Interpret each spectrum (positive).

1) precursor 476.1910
1) 185.1060 [31]
2) 213.1015 [661] = C13H13N2O+
3) 228.0761 [66] = C12H10N3O2+
4) 440.1715 [999] = C25H22N5O3+ (loss of 2 H2O)
5) 441.1740 [29]
6) 458.1817 [606] = C25H24N5O4+ (loss of H2O)
7) 476.1927 [121] = precursor
Likely formula C25H25N5O5 ([M+H]+, ion C25H26N5O5+). Class: Diazanaphthalenes. Elutes at 152 s.
Ranked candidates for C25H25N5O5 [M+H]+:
CC1(C)NC2N(C1=O)c1ccccc1C2(O)CC1C(=O)NC(C)(O)c2nc3ccccc3c(=O)n21 (in silico) 0.19
none of these 0.81

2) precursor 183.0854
1) 57.0330 [165] = C3H5O+
2) 69.0330 [999] = C4H5O+
3) 83.0483 [270] = C5H7O+
4) 85.0277 [282] = C4H5O2+ (loss of C2H10O4)
5) 97.9685 [266]
6) 99.0430 [255] = C5H7O2+ (loss of CH8O4)
7) 111.0426 [282] = C6H7O2+ (loss of H8O4)
8) 129.0531 [241] = C6H9O3+ (loss of 3 H2O)
9) 141.9578 [241]
10) 147.0640 [170] = C6H11O4+ (loss of 2 H2O)
[M+H]+ of C6H14O6. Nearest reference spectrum Mannitol, OCC(O)C(O)C(O)C(O)CO; the fit is partial, so an isomer is as likely. Elutes at 26 s.

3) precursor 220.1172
1) 69.0701 [49] = C5H9+
2) 85.0635 [51] = C5H9O+
3) 90.0547 [999] = C3H8NO2+
4) 95.0492 [72] = C6H7O+
5) 116.0345 [195] = C4H6NO3+
6) 142.0864 [69] = C7H12NO2+ (loss of C2H6O3)
7) 174.1110 [68] = C8H16NO3+ (loss of CH2O2)
8) 184.0955 [310] = C9H14NO3+ (loss of 2 H2O)
9) 202.1066 [491] = C9H16NO4+ (loss of H2O)
10) 220.1172 [543] = precursor
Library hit: pantothenic acid; C9H17NO5; [M+H]+; CC(C)(CO)C(O)C(=O)NCCC(=O)O. Elutes at 30 s.

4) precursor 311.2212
1) 57.0690 [375] = C4H9+
2) 67.0540 [717] = C5H7+
3) 69.0694 [437] = C5H9+
4) 81.0692 [999] = C6H9+
5) 83.0851 [494] = C6H11+
6) 85.0278 [345] = C4H5O2+
7) 95.0847 [943] = C7H11+
8) 97.1008 [323] = C7H13+
9) 109.1004 [603] = C8H13+
10) 123.1160 [413] = C9H15+
The ion is C18H31O4+. Elutes at 156 s.

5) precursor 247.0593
1) 145.0630 [24]
2) 163.0743 [68] = C10H11O2+ (loss of C3O3)
3) 165.0166 [43] = C8H5O4+ (loss of C5H6O)
4) 173.0590 [60] = C11H9O2+ (loss of C2H2O3)
5) 177.0551 [37]
6) 191.0693 [367] = C11H11O3+ (loss of C2O2)
7) 201.0524 [29]
8) 219.0644 [999] = C12H11O4+ (loss of CO)
9) 229.0486 [71] = C13H9O4+ (loss of H2O)
10) 247.0594 [793] = precursor
Likely formula C13H10O5 ([M+H]+, ion C13H11O5+). Elutes at 97 s.
Ranked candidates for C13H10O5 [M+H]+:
6,7-dihydroxy-3,8-dimethylpyrano[4,3-b][1]benzofuran-1-one, Cc1cc2oc3c(O)c(O)c(C)cc3c2c(=O)o1 0.15
7,8-dihydroxy-3,9-dimethylpyrano[4,3-b][1]benzofuran-1-one, Cc1cc2oc3cc(O)c(O)c(C)c3c2c(=O)o1 0.06
8,9-dihydroxy-3,7-dimethylpyrano[4,3-b][1]benzofuran-1-one, Cc1cc2oc3cc(C)c(O)c(O)c3c2c(=O)o1 0.05
Citromycin, Cc1cc(=O)c2c(o1)-c1cc(O)c(O)cc1OC2 0.04
CC=Cc1cc2cc(C=O)c(O)c(O)c2c(=O)o1 (in silico) 0.04
none of these 0.66

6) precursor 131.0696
1) 41.0380 [121] = C3H5+ (loss of C3H6O3)
2) 43.0173 [139] = C2H3O+ (loss of C4H8O2)
3) 43.0535 [112] = C3H7+ (loss of C3H4O3)
4) 67.0539 [92] = C5H7+ (loss of CH2O2 + H2O)
5) 69.0697 [999] = C5H9+ (loss of CH2O3)
6) 71.0487 [254] = C4H7O+ (loss of C2H4O2)
7) 103.0377 [69] = C4H7O3+ (loss of C2H4)
8) 113.0219 [262]
9) 113.0583 [272] = C6H9O2+ (loss of H2O)
10) 131.0692 [115] = precursor
Tentative: Mevalolactone (C6H10O3, [M+H]+), CC1(O)CCOC(=O)C1, or a close isomer. Elutes at 29 s.

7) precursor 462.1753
1) 171.0868 [51] = C6H11N4O2+
2) 187.0872 [38]
3) 199.0482 [42]
4) 199.0861 [951] = C12H11N2O+
5) 228.0762 [250] = C12H10N3O2+
6) 278.0823 [31]
7) 421.0741 [31]
8) 426.1536 [999] = C24H20N5O3+ (loss of 2 H2O)
9) 444.1668 [343] = C24H22N5O4+ (loss of H2O)
10) 462.1795 [61] = precursor
Likely formula C24H23N5O5 ([M+H]+, ion C24H24N5O5+). Elutes at 145 s.
Ranked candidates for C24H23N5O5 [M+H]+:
3-hydroxyfumiquinazoline a, CC1NC2N(C1=O)c1ccccc1C2(O)CC1C(=O)NC(C)(O)c2nc3ccccc3c(=O)n21 0.18
none of these 0.82

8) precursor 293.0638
1) 41.0377 [46] = C3H5+
2) 69.0331 [52] = C4H5O+
3) 145.0634 [52] = C10H9O+
4) 173.0589 [217] = C11H9O2+
5) 185.0596 [49] = C12H9O2+
6) 191.0710 [78] = C11H11O3+
7) 201.0530 [332] = C12H9O3+ (loss of C2H4O4)
8) 229.0486 [999] = C13H9O4+ (loss of CH2O2 + H2O)
9) 231.0646 [101] = C13H11O4+ (loss of CH2O3)
10) 257.0433 [301] = C14H9O5+ (loss of 2 H2O)
Likely formula C14H12O7 ([M+H]+, ion C14H13O7+). Elutes at 40 s.

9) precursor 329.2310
1) 95.0489 [146] = C6H7O+
2) 147.1159 [244] = C11H15+
3) 149.1325 [262] = C11H17+
4) 189.1625 [236]
5) 225.1842 [328] = C14H25O2+
6) 229.1950 [380] = C17H25+
7) 257.1906 [178] = C18H25O+ (loss of H8O4)
8) 275.1997 [635] = C18H27O2+ (loss of 3 H2O)
9) 293.2099 [999] = C18H29O3+ (loss of 2 H2O)
10) 311.2213 [473] = C18H31O4+ (loss of H2O)
Tentative composition C18H33O5+. Elutes at 149 s.

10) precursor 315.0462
1) 102.0541 [29]
2) 138.9880 [53] = C2H3O7+
3) 207.0201 [27]
4) 224.9386 [47]
5) 253.0458 [706] = C13H10NaO4+ (loss of CH2O3)
6) 254.0489 [41]
7) 271.0561 [999] = C13H12NaO5+ (loss of CO2)
8) 285.0267 [32]
9) 297.0343 [106] = C14H10NaO6+ (loss of H2O)
10) 315.0482 [75] = precursor
Likely formula C14H12O7 ([M+Na]+, ion C14H12NaO7+). This ion alone may not settle the call. Elutes at 38 s.

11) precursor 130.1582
1) 41.0371 [114] = C3H5+ (loss of C5H15N)
2) 57.0687 [310] = C4H9+ (loss of C4H11N)
3) 74.0951 [209] = C4H12N+ (loss of C4H8)
4) 130.1582 [999] = precursor
The ion is C8H20N+. Elutes at 176 s.

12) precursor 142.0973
1) 43.0171 [104] = C2H3O+ (loss of C4H9N3)
2) 59.0597 [999] = C2H7N2+ (loss of C4H5NO)
3) 60.0429 [245] = C2H6NO+ (loss of C4H6N2)
4) 100.0865 [113] = C4H10N3+ (loss of C2H2O)
5) 101.0705 [147] = C4H9N2O+ (loss of C2H3N)
Likely formula C6H11N3O ([M+H]+, ion C6H12N3O+). Elutes at 168 s.

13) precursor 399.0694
1) 219.0259 [63] = C11H7O5+
2) 287.0520 [66] = C15H11O6+
3) 315.0498 [259] = C16H11O7+ (loss of C4H4O2)
4) 329.0632 [67] = C17H13O7+ (loss of C3H2O2)
5) 341.0234 [73]
6) 353.0633 [94] = C19H13O7+ (loss of CH2O2)
7) 357.0598 [241] = C18H13O8+ (loss of C2H2O)
8) 371.0710 [65] = C19H15O8+ (loss of CO)
9) 381.0592 [999] = C20H13O8+ (loss of H2O)
10) 399.0692 [543] = precursor
Likely formula C20H14O9 ([M+H]+, ion C20H15O9+). Elutes at 107 s.

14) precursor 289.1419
1) 41.0377 [985] = C3H5+
2) 55.0539 [978] = C4H7+
3) 69.0679 [445] = C5H9+
4) 91.0535 [935] = C7H7+
5) 103.0538 [407] = C8H7+
6) 131.0489 [382] = C9H7O+
7) 147.0434 [481] = C9H7O2+
8) 163.0384 [999] = C9H7O3+
9) 173.0224 [363]
10) 175.0377 [419] = C10H7O3+
The ion is C17H21O4+. This ion alone may not settle the call. Elutes at 153 s.

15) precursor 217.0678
1) 69.0329 [47] = C4H5O+
2) 97.0271 [51]
3) 114.0747 [37]
4) 114.0894 [43]
5) 155.0139 [37]
6) 185.0413 [403] = C6H10NaO5+ (loss of CH4O)
7) 189.0681 [89]
8) 199.0567 [86] = C7H12NaO5+ (loss of H2O)
9) 199.1143 [25]
10) 217.0672 [999] = precursor
Likely formula C7H14O6 ([M+Na]+, ion C7H14NaO6+). Elutes at 25 s.
Ranked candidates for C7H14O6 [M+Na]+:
Methyl beta-galactoside, COC1OC(CO)C(O)C(O)C1O 0.05
methyl alpha-fructofuranoside, COC1(CO)OC(CO)C(O)C1O 0.03
3-O-Methyl-d-glucose, COC(C(O)C=O)C(O)C(O)CO 0.03
none of these 0.89

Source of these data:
Sample origin: Penicillium atrosanguineum
Mass spectrometer: 6545 Q-TOF LC/MS
Medium: PDB Difco
Genotype: wild type
Strain: 34669
Extract: methanol 1:1
Time: 11 days
Study: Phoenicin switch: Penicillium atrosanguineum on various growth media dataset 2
Tags: Penicillium, phoenicin
